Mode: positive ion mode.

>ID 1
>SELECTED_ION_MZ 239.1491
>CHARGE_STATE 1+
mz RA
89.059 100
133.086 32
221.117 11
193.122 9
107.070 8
Ion formula C10H23O6+; adduct and structure open. Likely class: Organooxygen compounds. May be an in-source fragment. Elutes at 2.6 min.
Peak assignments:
89.059: C4H9O2+ loss of C6H14O4
107.070: C4H11O3+ loss of C6H12O3
133.086: C6H13O3+ loss of C4H10O3

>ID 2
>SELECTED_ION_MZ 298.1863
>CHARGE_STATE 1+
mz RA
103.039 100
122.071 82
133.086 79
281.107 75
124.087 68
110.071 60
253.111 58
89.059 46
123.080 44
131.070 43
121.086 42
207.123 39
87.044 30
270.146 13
C12H28NO7+; most likely C12H24O7 as [M+NH4]+. No structure assigned. Elutes at 2.8 min.
Chance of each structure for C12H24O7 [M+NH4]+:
CCOC(=O)COCCOCCOCCOCCO: 18%
something else: 82%
Peak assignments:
87.044: C4H7O2+
89.059: C4H9O2+
103.039: C4H7O3+ loss of C8H21NO4
121.086: C5H13O3+ loss of C7H15NO4
123.080: C8H11O+ loss of C4H17NO6
131.070: C6H11O3+ loss of C6H17NO4
133.086: C6H13O3+ loss of C6H15NO4
207.123: C9H19O5+ loss of C3H9NO2

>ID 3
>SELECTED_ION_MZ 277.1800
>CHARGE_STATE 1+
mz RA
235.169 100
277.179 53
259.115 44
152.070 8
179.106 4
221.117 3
Ion formula C17H25O3+; adduct and structure open. Elutes at 2.5 min.
Chance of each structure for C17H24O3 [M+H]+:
(3,6-ditert-butyl-2-formylphenyl) acetate, CC(=O)Oc1c(C(C)(C)C)ccc(C(C)(C)C)c1C=O: 9%
(2,6-ditert-butyl-4-formylphenyl) acetate, CC(=O)Oc1c(C(C)(C)C)cc(C=O)cc1C(C)(C)C: 4%
CC(=O)OC=C1C=C(C(C)(C)C)C(=O)C(C(C)(C)C)=C1: 3%
something else: 84%
Peak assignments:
235.169: C15H23O2+ loss of C2H2O
277.179: C17H25O3+ precursor

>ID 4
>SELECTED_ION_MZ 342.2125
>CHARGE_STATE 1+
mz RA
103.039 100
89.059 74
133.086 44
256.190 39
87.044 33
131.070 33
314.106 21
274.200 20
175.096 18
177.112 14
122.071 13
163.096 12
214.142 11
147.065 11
C14H32NO8+; most likely C14H28O8 as [M+NH4]+. No structure assigned. Elutes at 3.9 min.
Chance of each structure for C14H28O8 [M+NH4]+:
CCOC(=O)COCCOCCOCCOCCOCCO: 50%
something else: 50%
Peak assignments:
87.044: C4H7O2+
89.059: C4H9O2+
103.039: C4H7O3+
131.070: C6H11O3+
133.086: C6H13O3+
147.065: C6H11O4+ loss of C8H21NO4
163.096: C7H15O4+ loss of C7H17NO4
175.096: C8H15O4+ loss of C6H17NO4
177.112: C8H17O4+ loss of C6H15NO4

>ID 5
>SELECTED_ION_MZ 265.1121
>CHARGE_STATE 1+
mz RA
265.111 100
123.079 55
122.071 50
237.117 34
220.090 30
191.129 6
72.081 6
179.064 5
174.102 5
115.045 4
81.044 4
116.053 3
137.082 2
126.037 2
Ion formula C12H17N4OS+; adduct and structure open. Elutes at 2.7 min.
Peak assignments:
72.081: C4H10N+ loss of C8H7N3OS
81.044: C4H5N2+ loss of C8H12N2OS
116.053: C5H10NS+ loss of C7H7N3O
122.071: C6H8N3+ loss of C6H9NOS
123.079: C6H9N3+•
126.037: C6H8NS+ loss of C6H9N3O
137.082: C6H9N4+ loss of C6H8OS
174.102: C10H12N3+ loss of C2H5NOS
179.064: C9H11N2S+ loss of C3H6N2O
191.129: C10H15N4+ loss of C2H2OS
220.090: C11H14N3S+ loss of CH3NO
237.117: C11H17N4S+ loss of CO
265.111: C12H17N4OS+ precursor

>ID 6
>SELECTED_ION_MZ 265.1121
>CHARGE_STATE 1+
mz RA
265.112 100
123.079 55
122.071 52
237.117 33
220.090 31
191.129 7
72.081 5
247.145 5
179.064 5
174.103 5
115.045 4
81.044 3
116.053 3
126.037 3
Ion formula C12H17N4OS+; adduct and structure open. Elutes at 2.8 min.
Peak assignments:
72.081: C4H10N+ loss of C8H7N3OS
81.044: C4H5N2+ loss of C8H12N2OS
116.053: C5H10NS+ loss of C7H7N3O
122.071: C6H8N3+ loss of C6H9NOS
123.079: C6H9N3+•
126.037: C6H8NS+ loss of C6H9N3O
174.103: C10H12N3+ loss of C2H5NOS
179.064: C9H11N2S+ loss of C3H6N2O
191.129: C10H15N4+ loss of C2H2OS
220.090: C11H14N3S+ loss of CH3NO
237.117: C11H17N4S+ loss of CO
265.112: C12H17N4OS+ precursor

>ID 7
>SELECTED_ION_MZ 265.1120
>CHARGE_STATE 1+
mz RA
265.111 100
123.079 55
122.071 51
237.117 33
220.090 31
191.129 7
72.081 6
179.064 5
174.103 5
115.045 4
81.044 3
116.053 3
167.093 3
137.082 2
Ion formula C12H17N4OS+; adduct and structure open. Elutes at 2.7 min.
Peak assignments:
72.081: C4H10N+ loss of C8H7N3OS
81.044: C4H5N2+ loss of C8H12N2OS
116.053: C5H10NS+ loss of C7H7N3O
122.071: C6H8N3+ loss of C6H9NOS
123.079: C6H9N3+•
137.082: C6H9N4+ loss of C6H8OS
167.093: C7H11N4O+ loss of C5H6S
174.103: C10H12N3+ loss of C2H5NOS
179.064: C9H11N2S+ loss of C3H6N2O
191.129: C10H15N4+ loss of C2H2OS
220.090: C11H14N3S+ loss of CH3NO
237.117: C11H17N4S+ loss of CO
265.111: C12H17N4OS+ precursor

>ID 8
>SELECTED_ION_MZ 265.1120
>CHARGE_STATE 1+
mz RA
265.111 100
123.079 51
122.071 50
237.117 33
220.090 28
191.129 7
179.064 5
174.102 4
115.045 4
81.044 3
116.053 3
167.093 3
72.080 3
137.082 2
Ion formula C12H17N4OS+; adduct and structure open. Elutes at 2.5 min.
Peak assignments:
72.080: C4H10N+ loss of C8H7N3OS
81.044: C4H5N2+ loss of C8H12N2OS
116.053: C5H10NS+ loss of C7H7N3O
122.071: C6H8N3+ loss of C6H9NOS
123.079: C6H9N3+•
137.082: C6H9N4+ loss of C6H8OS
167.093: C7H11N4O+ loss of C5H6S
174.102: C10H12N3+ loss of C2H5NOS
179.064: C9H11N2S+ loss of C3H6N2O
191.129: C10H15N4+ loss of C2H2OS
220.090: C11H14N3S+ loss of CH3NO
237.117: C11H17N4S+ loss of CO
265.111: C12H17N4OS+ precursor

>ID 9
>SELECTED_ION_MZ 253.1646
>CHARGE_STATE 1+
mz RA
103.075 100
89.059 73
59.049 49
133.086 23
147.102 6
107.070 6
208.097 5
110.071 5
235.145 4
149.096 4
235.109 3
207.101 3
Level 3: C11H24O6 | [M+H]+ | 2,5,8,11,14-Pentaoxahexadecan-16-ol or isomer | COCCOCCOCCOCCOCCO. Elutes at 4.3 min.
Peak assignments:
59.049: C3H7O+ loss of C8H18O5
89.059: C4H9O2+ loss of C7H16O4
103.075: C5H11O2+ loss of C6H14O4
133.086: C6H13O3+ loss of C5H12O3
147.102: C7H15O3+ loss of C4H10O3

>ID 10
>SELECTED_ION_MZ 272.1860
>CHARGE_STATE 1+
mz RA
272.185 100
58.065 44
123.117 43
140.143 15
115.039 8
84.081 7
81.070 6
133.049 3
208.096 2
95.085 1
C14H26NO4+; most likely C14H25NO4 as [M+H]+. No structure assigned. Likely class: Fatty Acyls. Elutes at 3.6 min.
Chance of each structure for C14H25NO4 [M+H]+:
COC(=O)CCC(=O)OC1CC(C)(C)NC(C)(C)C1: 25%
CC1(C)CC(OC(=O)CCCC(=O)O)CC(C)(C)N1: 23%
CC(CC(=O)OC1CC(C)(C)NC(C)(C)C1)C(=O)O: 4%
something else: 48%
Peak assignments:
58.065: C3H8N+
81.070: C6H9+ loss of C8H17NO4
84.081: C5H10N+ loss of C9H16O4
115.039: C5H7O3+ loss of C9H19NO
123.117: C9H15+ loss of C5H11NO4
133.049: C5H9O4+ loss of C9H17N
140.143: C9H18N+ loss of C5H8O4
272.185: C14H26NO4+ precursor

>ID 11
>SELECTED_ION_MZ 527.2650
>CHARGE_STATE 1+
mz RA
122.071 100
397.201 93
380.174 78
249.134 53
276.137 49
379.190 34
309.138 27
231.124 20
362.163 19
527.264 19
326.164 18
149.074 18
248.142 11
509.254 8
C23H39N6O6S+; most likely C23H38N6O6S as [M+H]+. No structure assigned. Elutes at 3.6 min.
Chance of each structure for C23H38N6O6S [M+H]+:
CC(=C(CCO)SCCNC(=O)CCNC(=O)C(O)C(C)(C)CO)N(C=O)Cc1cnc(C)nc1N (in silico): 10%
something else: 90%
Peak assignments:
122.071: C6H8N3+
149.074: C5H13N2OS+
231.124: C12H15N4O+
249.134: C12H17N4O2+
309.138: C14H21N4O2S+
380.174: C17H26N5O3S+ loss of C6H13NO3
397.201: C17H29N6O3S+ loss of C6H10O3
509.254: C23H37N6O5S+ loss of H2O
527.264: C23H39N6O6S+ precursor

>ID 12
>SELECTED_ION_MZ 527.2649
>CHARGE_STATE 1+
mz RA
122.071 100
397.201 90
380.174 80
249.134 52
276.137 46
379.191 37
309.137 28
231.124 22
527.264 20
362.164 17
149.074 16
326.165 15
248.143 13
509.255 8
C23H39N6O6S+; most likely C23H38N6O6S as [M+H]+. No structure assigned. Elutes at 3.7 min.
Chance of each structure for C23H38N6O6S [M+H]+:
CC(=C(CCO)SCCNC(=O)CCNC(=O)C(O)C(C)(C)CO)N(C=O)Cc1cnc(C)nc1N (in silico): 10%
something else: 90%
Peak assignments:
122.071: C6H8N3+
149.074: C5H13N2OS+
231.124: C12H15N4O+
249.134: C12H17N4O2+
309.137: C14H21N4O2S+
326.165: C14H24N5O2S+
379.191: C17H27N6O2S+ loss of C6H12O4
380.174: C17H26N5O3S+ loss of C6H13NO3
397.201: C17H29N6O3S+ loss of C6H10O3
527.264: C23H39N6O6S+ precursor

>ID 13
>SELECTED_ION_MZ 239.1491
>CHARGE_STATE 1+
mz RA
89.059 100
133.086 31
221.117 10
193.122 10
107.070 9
Ion formula C10H23O6+; adduct and structure open. Likely class: Organooxygen compounds. May be an in-source fragment. Elutes at 2.6 min.
Peak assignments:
89.059: C4H9O2+ loss of C6H14O4
107.070: C4H11O3+ loss of C6H12O3
133.086: C6H13O3+ loss of C4H10O3

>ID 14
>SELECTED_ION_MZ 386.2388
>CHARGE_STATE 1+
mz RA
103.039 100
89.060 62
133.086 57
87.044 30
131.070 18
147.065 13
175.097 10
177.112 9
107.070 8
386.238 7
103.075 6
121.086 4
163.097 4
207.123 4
C16H36NO9+; most likely C16H32O9 as [M+NH4]+. No structure assigned. Elutes at 4.6 min.
Chance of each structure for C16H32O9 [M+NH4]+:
CCOC(=O)COCCOCCOCCOCCOCCOCCO: 47%
COC(=O)CCOCCOCCOCCOCCOCCOCCO: 4%
OCCOCCOCCOC=COCCOCCOCCOCCO (in silico): 3%
something else: 46%
Peak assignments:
87.044: C4H7O2+
89.060: C4H9O2+
103.039: C4H7O3+
103.075: C5H11O2+
107.070: C4H11O3+
121.086: C5H13O3+
131.070: C6H11O3+
133.086: C6H13O3+
147.065: C6H11O4+
163.097: C7H15O4+
175.097: C8H15O4+
177.112: C8H17O4+
386.238: C16H36NO9+ precursor

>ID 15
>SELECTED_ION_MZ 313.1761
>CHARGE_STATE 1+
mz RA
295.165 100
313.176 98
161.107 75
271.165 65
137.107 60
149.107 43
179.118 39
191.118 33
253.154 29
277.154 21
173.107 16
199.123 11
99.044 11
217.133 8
C15H25N2O5+; most likely C15H24N2O5 as [M+H]+. No structure assigned. Likely class: Benzene and substituted derivatives. Elutes at 3.5 min.
Chance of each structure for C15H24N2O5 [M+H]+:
CC(=O)Nc1cc(C)c(C)cc1NCC(O)C(O)C(O)CO (in silico): 21%
something else: 79%
Peak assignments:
99.044: C5H7O2+
137.107: C8H13N2+ loss of C7H12O5
149.107: C9H13N2+ loss of C6H12O5
161.107: C10H13N2+ loss of C5H12O5
179.118: C10H15N2O+ loss of C5H10O4
191.118: C11H15N2O+ loss of C4H10O4
199.123: C13H15N2+ loss of C2H10O5
217.133: C13H17N2O+ loss of C2H8O4
253.154: C13H21N2O3+ loss of C2H4O2
271.165: C13H23N2O4+ loss of C2H2O
277.154: C15H21N2O3+ loss of 2 H2O
295.165: C15H23N2O4+ loss of H2O
313.176: C15H25N2O5+ precursor

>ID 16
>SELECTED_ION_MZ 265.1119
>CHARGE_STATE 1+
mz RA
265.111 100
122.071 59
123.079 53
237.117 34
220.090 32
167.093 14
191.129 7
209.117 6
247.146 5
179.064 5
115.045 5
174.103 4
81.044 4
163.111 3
Ion formula C12H17N4OS+; adduct and structure open. Elutes at 2.2 min.
Peak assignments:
81.044: C4H5N2+ loss of C8H12N2OS
122.071: C6H8N3+ loss of C6H9NOS
123.079: C6H9N3+•
167.093: C7H11N4O+ loss of C5H6S
174.103: C10H12N3+ loss of C2H5NOS
179.064: C9H11N2S+ loss of C3H6N2O
191.129: C10H15N4+ loss of C2H2OS
220.090: C11H14N3S+ loss of CH3NO
237.117: C11H17N4S+ loss of CO
265.111: C12H17N4OS+ precursor

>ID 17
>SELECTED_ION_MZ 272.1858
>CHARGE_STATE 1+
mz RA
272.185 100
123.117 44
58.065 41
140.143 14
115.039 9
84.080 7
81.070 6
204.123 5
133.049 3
C14H26NO4+; most likely C14H25NO4 as [M+H]+. No structure assigned. Likely class: Fatty Acyls. Elutes at 3.5 min.
Chance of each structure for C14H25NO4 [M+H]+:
COC(=O)CCC(=O)OC1CC(C)(C)NC(C)(C)C1: 25%
CC1(C)CC(OC(=O)CCCC(=O)O)CC(C)(C)N1: 23%
CC(CC(=O)OC1CC(C)(C)NC(C)(C)C1)C(=O)O: 4%
something else: 48%
Peak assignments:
58.065: C3H8N+
81.070: C6H9+ loss of C8H17NO4
84.080: C5H10N+ loss of C9H16O4
115.039: C5H7O3+ loss of C9H19NO
123.117: C9H15+ loss of C5H11NO4
133.049: C5H9O4+ loss of C9H17N
140.143: C9H18N+ loss of C5H8O4
204.123: C9H18NO4+ loss of C5H8
272.185: C14H26NO4+ precursor

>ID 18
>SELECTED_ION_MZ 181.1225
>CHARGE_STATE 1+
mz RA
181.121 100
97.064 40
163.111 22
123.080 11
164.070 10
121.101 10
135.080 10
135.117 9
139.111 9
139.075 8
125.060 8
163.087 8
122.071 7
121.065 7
Ion formula C11H17O2+; adduct and structure open. Elutes at 4.2 min.
Peak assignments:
97.064: C6H9O+ loss of C5H8O
121.065: C8H9O+ loss of C3H8O
121.101: C9H13+ loss of C2H4O2
123.080: C8H11O+ loss of C3H6O
125.060: C7H9O2+ loss of C4H8
135.080: C9H11O+ loss of C2H6O
135.117: C10H15+ loss of CH2O2
139.075: C8H11O2+ loss of C3H6
139.111: C9H15O+ loss of C2H2O
163.111: C11H15O+ loss of H2O
181.121: C11H17O2+ precursor

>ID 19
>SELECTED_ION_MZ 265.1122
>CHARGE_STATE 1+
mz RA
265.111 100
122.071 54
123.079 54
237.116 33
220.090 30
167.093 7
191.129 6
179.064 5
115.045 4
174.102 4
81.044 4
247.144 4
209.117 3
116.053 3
Ion formula C12H17N4OS+; adduct and structure open. Elutes at 2.4 min.
Peak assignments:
81.044: C4H5N2+ loss of C8H12N2OS
116.053: C5H10NS+ loss of C7H7N3O
122.071: C6H8N3+ loss of C6H9NOS
123.079: C6H9N3+•
167.093: C7H11N4O+ loss of C5H6S
174.102: C10H12N3+ loss of C2H5NOS
179.064: C9H11N2S+ loss of C3H6N2O
191.129: C10H15N4+ loss of C2H2OS
220.090: C11H14N3S+ loss of CH3NO
237.116: C11H17N4S+ loss of CO
265.111: C12H17N4OS+ precursor

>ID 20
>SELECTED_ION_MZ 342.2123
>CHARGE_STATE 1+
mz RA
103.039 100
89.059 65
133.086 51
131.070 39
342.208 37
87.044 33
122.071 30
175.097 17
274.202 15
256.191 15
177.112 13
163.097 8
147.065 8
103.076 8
C14H32NO8+; most likely C14H28O8 as [M+NH4]+. No structure assigned. Elutes at 3.7 min.
Chance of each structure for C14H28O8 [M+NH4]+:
CCOC(=O)COCCOCCOCCOCCOCCO: 50%
something else: 50%
Peak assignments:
87.044: C4H7O2+
89.059: C4H9O2+
103.039: C4H7O3+
103.076: C5H11O2+
131.070: C6H11O3+
133.086: C6H13O3+
147.065: C6H11O4+ loss of C8H21NO4
163.097: C7H15O4+ loss of C7H17NO4
175.097: C8H15O4+ loss of C6H17NO4
177.112: C8H17O4+ loss of C6H15NO4
342.208: C14H32NO8+ precursor

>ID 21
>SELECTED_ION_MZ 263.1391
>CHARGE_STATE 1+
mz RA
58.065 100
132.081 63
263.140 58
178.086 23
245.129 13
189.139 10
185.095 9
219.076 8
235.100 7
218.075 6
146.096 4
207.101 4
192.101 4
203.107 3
Ion formula C14H19N2O3+; adduct and structure open. Elutes at 4.1 min.
Peak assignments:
58.065: C3H8N+
132.081: C9H10N+ loss of C5H9NO3
146.096: C10H12N+ loss of C4H7NO3
178.086: C10H12NO2+ loss of C4H7NO
189.139: C12H17N2+ loss of C2H2O3
207.101: C12H15O3+ loss of C2H4N2
219.076: C11H11N2O3+ loss of C3H8
263.140: C14H19N2O3+ precursor

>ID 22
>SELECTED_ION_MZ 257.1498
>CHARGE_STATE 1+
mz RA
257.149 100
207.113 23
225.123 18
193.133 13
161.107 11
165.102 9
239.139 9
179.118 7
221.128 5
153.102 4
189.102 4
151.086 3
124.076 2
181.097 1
C12H21N2O4+; most likely C12H20N2O4 as [M+H]+. No structure assigned. Elutes at 4.8 min.
Peak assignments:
124.076: C7H10NO+ loss of C5H11NO3
151.086: C8H11N2O+ loss of C4H10O3
153.102: C8H13N2O+ loss of C4H8O3
161.107: C10H13N2+ loss of C2H8O4
165.102: C9H13N2O+ loss of C3H8O3
179.118: C10H15N2O+ loss of C2H6O3
181.097: C9H13N2O2+ loss of C3H8O2
189.102: C11H13N2O+ loss of CH8O3
193.133: C11H17N2O+ loss of CH2O2 + H2O
207.113: C11H15N2O2+ loss of CH6O2
221.128: C12H17N2O2+ loss of 2 H2O
225.123: C11H17N2O3+ loss of CH4O
239.139: C12H19N2O3+ loss of H2O
257.149: C12H21N2O4+ precursor

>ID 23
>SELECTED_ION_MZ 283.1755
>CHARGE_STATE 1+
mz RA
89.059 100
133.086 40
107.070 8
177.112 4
Level 2: Hexaethylene glycol | C12H26O7 | [M+H]+ | OCCOCCOCCOCCOCCOCCO. Elutes at 3.6 min.
Peak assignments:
89.059: C4H9O2+ (*CCOCCO)
133.086: C6H13O3+ (*CCOCCOCCO)
177.112: C8H17O4+ (*CCOCCOCCOCCO)

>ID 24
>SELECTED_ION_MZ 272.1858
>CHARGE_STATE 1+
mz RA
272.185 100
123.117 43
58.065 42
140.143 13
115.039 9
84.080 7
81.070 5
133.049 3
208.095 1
C14H26NO4+; most likely C14H25NO4 as [M+H]+. No structure assigned. Likely class: Fatty Acyls. Elutes at 3.6 min.
Chance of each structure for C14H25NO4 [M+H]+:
COC(=O)CCC(=O)OC1CC(C)(C)NC(C)(C)C1: 25%
CC1(C)CC(OC(=O)CCCC(=O)O)CC(C)(C)N1: 23%
CC(CC(=O)OC1CC(C)(C)NC(C)(C)C1)C(=O)O: 4%
something else: 48%
Peak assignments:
58.065: C3H8N+
81.070: C6H9+ loss of C8H17NO4
84.080: C5H10N+ loss of C9H16O4
115.039: C5H7O3+ loss of C9H19NO
123.117: C9H15+ loss of C5H11NO4
133.049: C5H9O4+ loss of C9H17N
140.143: C9H18N+ loss of C5H8O4
272.185: C14H26NO4+ precursor

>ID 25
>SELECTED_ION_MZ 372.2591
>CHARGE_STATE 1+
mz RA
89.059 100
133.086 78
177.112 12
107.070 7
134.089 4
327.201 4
C16H38NO8+; most likely C16H34O8 as [M+NH4]+. No structure assigned. Likely class: Organooxygen compounds. Elutes at 4.4 min.
Chance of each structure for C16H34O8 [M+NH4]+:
CCOCCOCCOCCOCCOCCOCCOCCO: 30%
something else: 70%
Peak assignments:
89.059: C4H9O2+
107.070: C4H11O3+
133.086: C6H13O3+
177.112: C8H17O4+ loss of C8H21NO4

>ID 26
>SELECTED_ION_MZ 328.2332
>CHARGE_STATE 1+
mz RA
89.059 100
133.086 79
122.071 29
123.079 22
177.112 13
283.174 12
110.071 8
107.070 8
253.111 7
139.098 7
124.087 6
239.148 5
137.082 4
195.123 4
C14H34NO7+; most likely C14H30O7 as [M+NH4]+. No structure assigned. Likely class: Organooxygen compounds. Elutes at 3.7 min.
Chance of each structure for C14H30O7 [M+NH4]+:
CCOCCOCCOCCOCCOCCOCCO: 48%
CCC(O)COCCOCCOCCOCCOCCO: 3%
something else: 49%
Peak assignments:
89.059: C4H9O2+
107.070: C4H11O3+
133.086: C6H13O3+ loss of C8H21NO4
177.112: C8H17O4+ loss of C6H17NO3
195.123: C8H19O5+ loss of C6H15NO2
239.148: C10H23O6+ loss of C4H11NO
283.174: C12H27O7+ loss of C2H7N

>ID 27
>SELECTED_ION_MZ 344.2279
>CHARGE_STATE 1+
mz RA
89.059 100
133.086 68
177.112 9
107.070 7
[M+NH4]+ of C14H30O8: heptaethylene glycol, OCCOCCOCCOCCOCCOCCOCCO. Likely class: Organooxygen compounds. Elutes at 4.4 min.
Chance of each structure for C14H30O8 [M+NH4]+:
heptaethylene glycol, OCCOCCOCCOCCOCCOCCOCCO: 95%
something else: 5%
Peak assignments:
89.059: C4H9O2+ (*CCOCCO)
107.070: C4H11O3+ (*OCCOCCO)
133.086: C6H13O3+ (*CCOCCOCCO)
177.112: C8H17O4+ (*CCOCCOCCOCCO)

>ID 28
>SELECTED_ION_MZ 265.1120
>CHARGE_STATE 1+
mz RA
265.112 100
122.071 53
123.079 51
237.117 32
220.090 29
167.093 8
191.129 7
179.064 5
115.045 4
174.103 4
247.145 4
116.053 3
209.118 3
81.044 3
Ion formula C12H17N4OS+; adduct and structure open. Elutes at 2.3 min.
Peak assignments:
81.044: C4H5N2+ loss of C8H12N2OS
116.053: C5H10NS+ loss of C7H7N3O
122.071: C6H8N3+ loss of C6H9NOS
123.079: C6H9N3+•
167.093: C7H11N4O+ loss of C5H6S
174.103: C10H12N3+ loss of C2H5NOS
179.064: C9H11N2S+ loss of C3H6N2O
191.129: C10H15N4+ loss of C2H2OS
220.090: C11H14N3S+ loss of CH3NO
237.117: C11H17N4S+ loss of CO
265.112: C12H17N4OS+ precursor

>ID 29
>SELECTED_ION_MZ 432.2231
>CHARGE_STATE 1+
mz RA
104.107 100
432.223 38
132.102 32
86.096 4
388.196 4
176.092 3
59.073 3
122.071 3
The ion is best explained as C20H34NO9+. Elutes at 3.6 min.
Peak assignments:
86.096: C5H12N+
104.107: C5H14NO+
132.102: C6H14NO2+
432.223: C20H34NO9+ precursor

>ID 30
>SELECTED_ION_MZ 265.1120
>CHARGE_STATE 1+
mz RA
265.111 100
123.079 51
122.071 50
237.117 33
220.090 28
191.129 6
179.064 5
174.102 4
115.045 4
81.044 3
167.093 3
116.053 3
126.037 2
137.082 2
Ion formula C12H17N4OS+; adduct and structure open. Elutes at 2.5 min.
Peak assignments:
81.044: C4H5N2+ loss of C8H12N2OS
116.053: C5H10NS+ loss of C7H7N3O
122.071: C6H8N3+ loss of C6H9NOS
123.079: C6H9N3+•
126.037: C6H8NS+ loss of C6H9N3O
137.082: C6H9N4+ loss of C6H8OS
167.093: C7H11N4O+ loss of C5H6S
174.102: C10H12N3+ loss of C2H5NOS
179.064: C9H11N2S+ loss of C3H6N2O
191.129: C10H15N4+ loss of C2H2OS
220.090: C11H14N3S+ loss of CH3NO
237.117: C11H17N4S+ loss of CO
265.111: C12H17N4OS+ precursor

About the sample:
Sample origin: Ostreopsis
Instrument: LTQ Orbitrap Elite
Preparation in this study: Culture supernatant extracted by solid phase extraction on PPL at pH 2 or pH 8, eluted with methanol; LC-MS/MS on LTQ Orbitrap Elite, HCD 25 fragmentation in some runs.
Study design: Non-targeted LC-MS/MS of the exometabolome of an Ostreopsis dinoflagellate culture. Supernatant was extracted on PPL cartridges at pH 2 and pH 8 and compared with blanks and a palytoxin standard.
This injection: extract: PPL solid phase extraction at pH 8; material: culture supernatant
Data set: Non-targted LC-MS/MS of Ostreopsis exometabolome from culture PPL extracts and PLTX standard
